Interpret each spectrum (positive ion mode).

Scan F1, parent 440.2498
{"masses": [86.099, 87.056, 116.069, 181.134, 183.153, 196.058, 199.143, 211.143, 212.101, 213.088, 213.124, 227.102, 230.111, 325.187, 327.166, 328.184, 438.219, 440.250], "heights": [9, 7, 14, 12, 7, 13, 9, 19, 29, 11, 21, 14, 12, 14, 17, 13, 7, 100], "assignment": ["", "C3H7N2O+", "C5H10NO2+", "C10H17N2O+", "", "", "C10H19N2O2+", "C11H19N2O2+", "C9H14N3O3+", "", "", "C10H15N2O4+", "C9H16N3O4+", "C15H25N4O4+ (loss of C5H9NO2)", "", "C15H26N3O5+ (loss of C5H8N2O)", "", "precursor"]}
Call: Likely formula C20H33N5O6 ([M+H]+, ion C20H34N5O6+). (p = 0.96). Retention time: 2.3 min.

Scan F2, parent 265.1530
{"masses": [86.098, 96.082, 118.085, 120.080, 122.070, 124.075, 130.046, 136.078, 152.071, 187.144, 190.052, 221.114, 234.090, 234.135, 247.091, 265.151], "heights": [7, 5, 4, 100, 5, 8, 4, 4, 6, 4, 4, 4, 4, 5, 6, 50], "assignment": ["", "C6H10N+ (loss of C8H11NO3)", "C5H12NO2+ (loss of C9H9NO)", "C8H10N+ (loss of C6H11NO3)", "", "C7H10NO+ (loss of C7H11NO2)", "", "", "C8H10NO2+ (loss of C6H11NO)", "", "", "", "", "", "", "precursor"]}
Call: Likely formula C14H20N2O3 ([M+H]+, ion C14H21N2O3+). (p = 0.92). Retention time: 2.3 min.
Ranked candidates for C14H20N2O3 [M+H]+: Phenylalanylvaline, CC(C)C(NC(=O)C(N)Cc1ccccc1)C(=O)O (18%) | not listed (82%)

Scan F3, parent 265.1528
{"masses": [84.046, 86.096, 100.075, 110.071, 114.064, 116.071, 120.080, 129.097, 146.044, 147.112, 175.121, 185.073, 193.117, 202.121, 221.127, 237.082, 248.128, 265.151], "heights": [7, 16, 7, 9, 6, 17, 100, 6, 7, 6, 6, 6, 7, 11, 10, 8, 21, 55], "assignment": ["", "C5H12N+ (loss of C9H9NO3)", "C5H10NO+ (loss of C9H11NO2)", "", "", "C5H10NO2+ (loss of C9H11NO)", "C8H10N+ (loss of C6H11NO3)", "", "", "C6H15N2O2+ (loss of C8H6O)", "C11H15N2+ (loss of C3H6O3)", "", "", "C13H16NO+ (loss of CH5NO2)", "C12H17N2O2+ (loss of C2H4O)", "", "C14H18NO3+ (loss of NH3)", "precursor"]}
Call: Likely formula C14H20N2O3 ([M+H]+, ion C14H21N2O3+). (p = 0.93). Retention time: 2.3 min.

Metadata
Source: Mus musculus
MS platform: maXis
Preparation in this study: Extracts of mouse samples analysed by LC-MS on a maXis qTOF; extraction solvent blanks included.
This injection: model: STAM; genotype: IgHEL transgenic
Data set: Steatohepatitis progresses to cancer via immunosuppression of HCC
Keywords: HCC, NAFLD, NASH
